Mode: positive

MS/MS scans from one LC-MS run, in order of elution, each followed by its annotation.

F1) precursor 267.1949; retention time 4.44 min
67.0546:15[C5H7+] 69.0703:9[C5H9+] 79.0545:17[C6H7+] 81.0701:23[C6H9+] 83.0857:18[C6H11+] 91.0542:16[C7H7+] 93.0700:26[C7H9+] 95.0857:20[C7H11+] 107.0856:27[C8H11+] 109.1015:11[C8H13+] 119.0856:20[C9H11+] 121.1012:67[C9H13+] 123.0805:11[C8H11O+] 131.0856:10[C10H11+] 133.1013:34[C10H13+] 135.0807:10[C9H11O+] 135.1169:28[C10H15+] 137.0962:40[C9H13O+] 147.1170:21[C11H15+] 149.0960:10[C10H13O+] 151.1121:27[C10H15O+] 153.0910:12 179.0936:9 213.1640:26[C16H21+] 231.1747:23[C16H23O+] 249.1851:100[C16H25O2+] 250.1876:12 267.1951:15[precursor]
Annotation: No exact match. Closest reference: FA 18:2;O3 ([M+H-2H2O]+ 293.2111), shifted by -26.0157 (-C2H2). Ion formula C16H27O3+. The link is tentative.

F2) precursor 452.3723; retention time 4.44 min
67.0548:19[C5H7+] 81.0702:40[C6H9+] 93.0698:22[C7H9+] 95.0855:47[C7H11+] 105.0696:19[C8H9+] 107.0855:33[C8H11+] 109.1013:48[C8H13+] 119.0856:29[C9H11+] 121.1013:30[C9H13+] 133.1014:19[C10H13+] 135.1168:16[C10H15+] 145.1014:35[C11H13+] 147.1170:24[C11H15+] 157.1016:16[C12H13+] 159.1168:45[C12H15+] 161.1326:20[C12H17+] 171.1171:18[C13H15+] 173.1326:29[C13H17+] 175.1202:22 175.1483:16[C13H19+] 199.1486:22[C15H19+] 201.1643:16[C15H21+] 213.1646:23[C16H21+] 381.3154:100[C27H41O+] 382.3198:15 399.3255:43[C27H43O2+] 406.3065:18[C25H42O4+•] 417.3363:17[C27H45O3+]
Annotation: Ion formula C27H50NO4+; adduct and structure open. Class: Steroids and steroid derivatives. (p = 1.00)

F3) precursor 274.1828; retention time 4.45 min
55.0548:11[C4H7+] 61.0112:12[C2H5S+] 67.0546:12[C5H7+] 69.0702:59[C5H9+] 81.0700:42[C6H9+] 83.0857:15[C6H11+] 85.0107:14[C4H5S+] 93.0700:11[C7H9+] 95.0856:51[C7H11+] 105.0699:17[C8H9+] 107.0856:12[C8H11+] 109.1013:13[C8H13+] 119.0857:26[C9H11+] 121.1013:12[C9H13+] 123.0806:11[C8H11O+] 127.0212:28[C6H7OS+] 133.1011:14[C10H13+] 135.1168:17[C10H15+] 137.1326:25[C10H17+] 145.0321:36[C6H9O2S+] 147.1168:9[C11H15+] 161.1327:43[C12H17+] 169.1047:100[C10H17S+] 179.1430:12[C12H19O+] 183.1199:15[C11H19S+] 211.1151:34[C12H19OS+] 229.1259:91[C12H21O2S+] 257.1570:66[C14H25O2S+]
Annotation: Ion formula C14H28NO2S+; adduct and structure open. (p = 0.93)

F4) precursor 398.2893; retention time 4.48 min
81.0700:3 95.0856:3 105.0699:2 107.0855:4 109.1011:2 121.1011:2 131.0855:2 133.1013:2 135.1169:2 145.1013:5[C11H13+] 147.1169:3 157.1014:2 159.1172:6[C12H15+] 161.1326:2 171.1170:2 173.1326:3 217.1227:3 245.1531:2 251.1790:2 253.1952:37[C19H25+] 254.1997:5 281.2254:3 309.2207:5[C22H29O+] 327.2318:100[C22H31O2+] 328.2351:13 345.2428:35[C22H33O3+] 346.2456:4 363.2529:5[C22H35O4+]
Annotation: Ion C22H40NO5+, likely [M+NH4]+ of C22H36O5; structure open. Class: Steroids and steroid derivatives. (p = 0.97).
Structure candidates for C22H36O5 [M+NH4]+, most likely first: Bisnorcholic acid, CC(C(=O)O)C1CCC2C3C(O)CC4CC(O)CCC4(C)C3CC(O)C12C: 40%; Dinoravicholic acid, CC(C(=O)O)C1C(O)CC2C3C(O)CC4CC(O)CCC4(C)C3CCC21C: 8%; Dinorhyocholic acid, CC(C(=O)O)C1CCC2C3C(O)C(O)C4CC(O)CCC4(C)C3CCC12C: 5%; something else: 47%

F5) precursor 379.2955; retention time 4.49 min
67.0548:5[C5H7+] 69.0703:7[C5H9+] 70.0656:3[C4H8N+] 72.0811:50[C4H10N+] 79.0548:5[C6H7+] 81.0700:13[C6H9+] 93.0699:8[C7H9+] 95.0855:15[C7H11+] 97.0651:3[C6H9O+] 105.0698:5[C8H9+] 107.0858:8[C8H11+] 109.1015:11[C8H13+] 119.0857:6[C9H11+] 121.1013:6[C9H13+] 123.1172:3[C9H15+] 126.0220:9 135.1170:3[C10H15+] 145.1020:3[C11H13+] 147.1172:5[C11H15+] 159.1166:3[C12H15+] 245.1915:7[C17H25O+] 255.1743:3 344.2579:12[C22H34NO2+] 360.2143:13 361.2167:12 361.2843:18[C22H37N2O2+] 362.2685:15[C22H36NO3+] 379.2965:100[precursor]
Annotation: Ion C22H39N2O3+, likely [M+H]+ of C22H38N2O3; structure open. (p = 0.81)

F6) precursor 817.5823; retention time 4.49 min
81.0701:7[C6H9+] 95.0856:5[C7H11+] 105.0700:4 107.0855:4 109.1013:4[C8H13+] 119.0856:3 121.1013:5[C9H13+] 133.1012:4[C10H13+] 135.1169:6[C10H15+] 145.1013:5[C11H13+] 147.1170:9[C11H15+] 149.1326:4[C11H17+] 159.1170:20[C12H15+] 161.1327:10[C12H17+] 173.1326:7[C13H17+] 175.1482:4 181.1225:4 193.1223:3 199.1481:5[C15H19+] 207.1380:4 213.1638:6[C16H21+] 319.2419:7[C24H31+] 337.2524:15[C24H33O+] 343.2639:4 355.2636:100[C24H35O2+] 356.2670:13 373.2740:45[C24H37O3+] 374.2775:6
Annotation: Ion formula C48H81O10+; adduct and structure open. Class: Steroids and steroid derivatives. (p = 1.00).
Structure candidates for C24H40O5 [2M+H]+, most likely first: Muricholic acid, CC(CCC(=O)O)C1CCC2C3C(O)C(O)C4CC(O)CCC4(C)C3CCC12C: 30%; something else: 70%

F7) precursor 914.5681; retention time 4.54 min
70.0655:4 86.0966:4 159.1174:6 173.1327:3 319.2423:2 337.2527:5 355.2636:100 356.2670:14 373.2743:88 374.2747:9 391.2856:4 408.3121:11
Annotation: Not annotated.

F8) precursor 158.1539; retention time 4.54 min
57.0704:10[C4H9+] 102.0914:40[C5H12NO+] 103.0946:1 116.1071:1 125.0027:2 128.9509:1 158.1541:100[precursor]
Annotation: Ion C9H20NO+, likely [M+H]+ of C9H19NO; structure open. (p = 0.97)

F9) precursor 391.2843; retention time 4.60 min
81.0701:13[C6H9+] 93.0699:7[C7H9+] 95.0856:12[C7H11+] 105.0700:10[C8H9+] 107.0855:10[C8H11+] 109.1013:10[C8H13+] 119.0857:8[C9H11+] 121.1013:10[C9H13+] 131.0855:7[C10H11+] 133.1011:13[C10H13+] 135.1169:12[C10H15+] 145.1013:11[C11H13+] 147.1170:14[C11H15+] 149.0235:29[C8H5O3+] 149.1325:7[C11H17+] 159.1170:33[C12H15+] 161.1326:16[C12H17+] 173.1326:11[C13H17+] 175.1482:7[C13H19+] 185.1326:6[C14H17+] 199.1485:10[C15H19+] 213.1637:10[C16H21+] 319.2421:9[C24H31+] 337.2522:22[C24H33O+] 354.2519:7 355.2635:100[C24H35O2+] 356.2669:10 373.2741:24[C24H37O3+]
Annotation: Ion formula C24H39O4+; adduct and structure open. Class: Steroids and steroid derivatives. (p = 1.00)

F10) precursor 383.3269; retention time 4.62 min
55.0548:4[C4H7+] 67.0547:12[C5H7+] 69.0703:10[C5H9+] 70.0654:18[C4H8N+] 72.0811:59[C4H10N+] 79.0547:4[C6H7+] 81.0702:17[C6H9+] 93.0700:12[C7H9+] 95.0856:19[C7H11+] 105.0698:4[C8H9+] 107.0857:8[C8H11+] 109.1011:11[C8H13+] 119.0858:9[C9H11+] 121.1011:11[C9H13+] 135.1170:4[C10H15+] 145.1013:4 147.1175:5[C11H15+] 151.0756:5[C9H11O2+] 159.1168:5[C12H15+] 161.1329:4 243.1958:4 320.2223:26 321.2764:4 348.2909:58[C22H38NO2+] 365.2741:4 365.3169:100[C22H41N2O2+] 366.3207:14 383.3302:8[precursor]
Annotation: Ion C22H43N2O3+, likely [M+H]+ of C22H42N2O3; structure open. (p = 0.96)

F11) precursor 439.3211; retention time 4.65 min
81.0701:49[C6H9+] 93.0700:27[C7H9+] 95.0856:67[C7H11+] 105.0700:44[C8H9+] 107.0856:53[C8H11+] 109.1013:42[C8H13+] 119.0856:44[C9H11+] 121.1013:43[C9H13+] 133.1013:44[C10H13+] 135.1170:28[C10H15+] 145.1013:43[C11H13+] 147.1170:52[C11H15+] 149.1328:24[C11H17+] 159.1170:67[C12H15+] 161.1327:54[C12H17+] 173.1326:41[C13H17+] 175.1487:32[C13H19+] 187.1485:27[C14H19+] 191.1429:22[C13H19O+] 199.1480:24 201.1638:30[C15H21+] 245.1902:31 337.2523:25 355.2636:100 356.2670:54 373.2742:48 374.2773:23 439.3163:22[precursor]
Annotation: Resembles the [M+H-H2O]+ spectrum of a known compound (CC(=CCCC(C)C1CCC2(C)C3=CCC4C(C)(C)C(=O)CCC4(C)C3CCC12C)C(=O)O, m/z 437.3414); the precursor differs by +O -CH2. Ion formula C29H43O3+. Treat the relationship as a lead only.

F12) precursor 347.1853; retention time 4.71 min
81.0701:42[C6H9+] 93.0701:29[C7H9+] 95.0856:71[C7H11+] 105.0701:27[C8H9+] 107.0856:46[C8H11+] 119.0856:58[C9H11+] 121.1012:40[C9H13+] 123.0806:64[C8H11O+] 133.1013:48[C10H13+] 135.0806:38[C9H11O+] 145.1013:34[C11H13+] 147.1167:28[C11H15+] 159.1171:47[C12H15+] 161.0968:29[C11H13O+] 169.0860:44[C9H13O3+] 171.1169:57[C13H15+] 175.1116:28[C12H15O+] 183.1169:30[C14H15+] 223.1486:41[C17H19+] 241.1594:28[C17H21O+] 255.1746:28[C18H23O+] 265.1598:31[C19H21O+] 275.2005:100[C18H27O2+] 276.2033:43 283.1687:80[C19H23O2+] 301.1790:42[C19H25O3+] 311.1642:32[C20H23O3+] 329.1751:30[C20H25O4+]
Annotation: Ion formula C20H27O5+; adduct and structure open. (p = 1.00)

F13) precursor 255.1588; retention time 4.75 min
57.0703:10[C4H9+] 95.0856:8[C7H11+] 107.0855:3 109.1013:18[C8H13+] 123.1173:3 125.0960:4[C8H13O+] 135.0804:3 137.0965:7[C9H13O+] 139.0753:12[C8H11O2+] 149.1328:14[C11H17+] 151.1485:10[C11H19+] 167.1427:8[C11H19O+] 191.1434:4[C13H19O+] 193.1588:2 195.1381:100[C12H19O2+] 196.1416:4 208.1697:5 224.1261:3 237.1491:3 255.1586:6[precursor]
Annotation: Ion formula C14H23O4+; adduct and structure open. (p = 0.99)

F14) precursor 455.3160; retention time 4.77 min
81.0701:81[C6H9+] 93.0699:56[C7H9+] 95.0855:96[C7H11+] 97.0647:35[C6H9O+] 105.0699:75[C8H9+] 107.0856:100[C8H11+] 109.1011:55[C8H13+] 119.0856:86[C9H11+] 121.1013:71[C9H13+] 133.1012:86[C10H13+] 135.1168:46[C10H15+] 145.1014:59[C11H13+] 147.1170:84[C11H15+] 149.0960:35[C10H13O+] 149.1329:49[C11H17+] 157.1012:36[C12H13+] 159.1172:85[C12H15+] 161.1328:77[C12H17+] 165.1277:38[C11H17O+] 171.1170:84[C13H15+] 173.1326:72[C13H17+] 175.1485:64[C13H19+] 185.1324:46[C14H17+] 187.1485:56[C14H19+] 189.1637:36[C14H21+] 201.1639:32[C15H21+] 247.1697:42[C16H23O2+] 261.1858:36[C17H25O2+]
Annotation: Level 4: C29H43O4+.

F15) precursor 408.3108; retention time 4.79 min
81.0701:10[C6H9+] 93.0701:9[C7H9+] 95.0856:11[C7H11+] 105.0700:9[C8H9+] 107.0855:10[C8H11+] 109.1013:9[C8H13+] 119.0855:8[C9H11+] 121.1015:7[C9H13+] 131.0856:6[C10H11+] 133.1011:8[C10H13+] 135.1166:9[C10H15+] 145.1013:11[C11H13+] 147.1170:13[C11H15+] 157.1012:6[C12H13+] 159.1170:22[C12H15+] 161.1326:9[C12H17+] 173.1332:7[C13H17+] 185.1330:7[C14H17+] 199.1481:8[C15H19+] 213.1642:7[C16H21+] 335.2368:7 337.2526:9[C24H33O+] 353.2477:17 354.2524:9 355.2637:100[C24H35O2+] 356.2662:10 371.2578:8 373.2737:25[C24H37O3+]
Annotation: Ion formula C24H42NO4+; adduct and structure open. Class: Steroids and steroid derivatives. (p = 1.00).
Structure candidates for C24H38O4 [M+NH4]+, most likely first: Apocholic acid, CC(CCC(=O)O)C1CCC2=C3CCC4CC(O)CCC4(C)C3CC(O)C21C: 37%; 7alpha-hydroxy-3-oxo-5beta-cholan-24-oate, CC(CCC(=O)O)C1CCC2C3C(O)CC4CC(=O)CCC4(C)C3CCC12C: 7%; something else: 56%

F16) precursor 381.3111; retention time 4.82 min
69.0703:14[C5H9+] 70.0654:3 72.0811:46[C4H10N+] 81.0700:4 83.0857:6[C6H11+] 95.0855:4[C7H11+] 131.0854:3 135.0802:5[C9H11O+] 145.1009:4 147.0807:4 149.0963:4[C10H13O+] 151.0755:12[C9H11O2+] 159.1166:3 163.0755:17[C10H11O2+] 165.0911:4 175.1122:6[C12H15O+] 178.0863:3 229.1955:4 247.2055:6[C17H27O+] 257.1902:5 275.2005:14 292.2268:24[C18H30NO2+] 345.2904:3 346.2742:45[C22H36NO2+] 347.2773:5 363.3010:100[C22H39N2O2+] 364.3050:14 381.3117:27[precursor]
Annotation: Ion formula C22H41N2O3+; adduct and structure open. (p = 0.99)

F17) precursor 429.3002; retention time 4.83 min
81.0700:61[C6H9+] 93.0699:46[C7H9+] 95.0856:78[C7H11+] 101.0598:36[C5H9O2+] 105.0697:44[C8H9+] 107.0856:54[C8H11+] 109.1014:56[C8H13+] 113.0964:32[C7H13O+] 119.0857:47[C9H11+] 121.1012:48[C9H13+] 133.1010:48[C10H13+] 135.1169:50[C10H15+] 145.1013:55[C11H13+] 147.1171:64[C11H15+] 149.1330:32[C11H17+] 157.1012:33[C12H13+] 159.1169:100[C12H15+] 161.1329:64[C12H17+] 171.1172:31[C13H15+] 173.1328:58[C13H17+] 175.1486:34[C13H19+] 185.1324:48[C14H17+] 199.1483:45[C15H19+] 211.1478:42[C16H19+] 213.1647:41[C16H21+] 253.1958:49[C19H25+] 281.2260:75[C21H29+] 411.2904:88[C27H39O3+]
Annotation: Ion formula C27H41O4+; adduct and structure open. (p = 1.00)

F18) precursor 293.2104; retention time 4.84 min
69.0703:33[C5H9+] 79.0545:23[C6H7+] 81.0702:62[C6H9+] 93.0700:23[C7H9+] 95.0858:57[C7H11+] 107.0856:35[C8H11+] 109.1013:27[C8H13+] 113.9637:85 119.0855:47[C9H11+] 121.1011:32[C9H13+] 131.9746:34 133.1012:29[C10H13+] 135.1167:42[C10H15+] 145.1011:33[C11H13+] 147.1169:29[C11H15+] 149.0963:25[C10H13O+] 151.1119:23[C10H15O+] 154.9903:25 159.1170:28[C12H15+] 163.1116:30[C11H15O+] 168.1020:37 214.0995:23 223.1062:22 240.1194:22 243.1320:24 252.1374:24 275.2004:100[C18H27O2+] 293.2096:51[precursor]
Annotation: Ion formula C18H29O3+; adduct and structure open. (p = 1.00)

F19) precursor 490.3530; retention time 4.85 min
84.0809:34 95.0855:49[C7H11+] 107.0855:38[C8H11+] 109.1013:36[C8H13+] 119.0856:40[C9H11+] 121.1013:37[C9H13+] 128.0706:38 130.0863:36 133.1012:36[C10H13+] 135.1168:41[C10H15+] 145.1013:47[C11H13+] 147.1170:42[C11H15+] 149.0963:100[C10H13O+] 149.1325:37[C11H17+] 159.1171:42[C12H15+] 161.1326:50[C12H17+] 173.1328:58[C13H17+] 175.1483:46[C13H19+] 185.1327:54[C14H17+] 187.1482:77[C14H19+] 191.1431:52[C13H19O+] 199.1483:41[C15H19+] 201.1639:30[C15H21+] 217.1592:50[C15H21O+] 233.1538:36[C15H21O2+] 409.3107:50[C28H41O2+] 427.3207:61[C28H43O3+] 473.3267:92[C29H45O5+]
Annotation: Ion formula C29H48NO5+; adduct and structure open. (p = 0.97)

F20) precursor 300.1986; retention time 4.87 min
55.0548:12[C4H7+] 67.0546:11[C5H7+] 69.0703:10[C5H9+] 79.0545:24[C6H7+] 81.0700:45[C6H9+] 83.0859:8[C6H11+] 85.1010:7[C6H13+] 91.0546:7[C7H7+] 93.0699:45[C7H9+] 95.0857:34[C7H11+] 105.0699:12[C8H9+] 107.0855:45[C8H11+] 109.1013:20[C8H13+] 119.0855:8[C9H11+] 121.0649:19[C8H9O+] 121.1008:37[C9H13+] 123.1170:18[C9H15+] 125.0595:7[C7H9O2+] 131.0857:7[C10H11+] 135.0808:12[C9H11O+] 139.0757:17[C8H11O2+] 145.1014:10[C11H13+] 161.1327:19[C12H17+] 163.1483:100[C12H19+] 187.1488:18[C14H19+] 205.1588:9[C14H21O+] 282.2785:7 283.1730:47[C16H27O2S+]
Annotation: Ion formula C16H30NO2S+; adduct and structure open. (p = 0.93)

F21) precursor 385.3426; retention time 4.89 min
55.0548:3 67.0547:4 69.0702:3 70.0655:3 72.0811:47[C4H10N+] 73.0652:4 81.0701:8[C6H9+] 83.0857:3 93.0700:4 95.0857:11[C7H11+] 98.0602:3 105.0700:2 107.0856:6[C8H11+] 109.1013:6[C8H13+] 119.0855:3 121.1015:6[C9H13+] 123.1169:3 133.1014:4 135.1171:6[C10H15+] 149.1328:2 151.1120:3 198.1485:3 332.2942:3 350.3058:75[C22H40NO2+] 351.3081:10 367.3326:100[C22H43N2O2+] 368.3368:13 385.3423:22[precursor]
Annotation: Ion C22H45N2O3+, likely [M+H]+ of C22H44N2O3; structure open. (p = 0.98)

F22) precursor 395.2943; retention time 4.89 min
67.0546:7[C5H7+] 79.0545:6[C6H7+] 81.0701:59[C6H9+] 93.0700:11[C7H9+] 95.0856:16[C7H11+] 97.1012:12[C7H13+] 105.0700:12[C8H9+] 107.0858:9[C8H11+] 109.1011:9[C8H13+] 119.0858:8[C9H11+] 121.1014:9[C9H13+] 131.0856:11[C10H11+] 133.1012:7[C10H13+] 143.0859:10[C11H11+] 145.1013:17[C11H13+] 155.0856:6[C12H11+] 157.1015:51[C12H13+] 159.1171:13[C12H15+] 169.1013:6[C13H13+] 171.1171:11[C13H15+] 173.1322:5[C13H17+] 183.1171:8[C14H15+] 185.1325:7[C14H17+] 197.1327:15[C15H17+] 211.1483:13[C16H19+] 225.1640:7[C17H21+] 239.1798:5[C18H23+] 395.2940:100[precursor]
Annotation: Ion formula C27H39O2+; adduct and structure open. Class: Steroids and steroid derivatives. (p = 1.00)
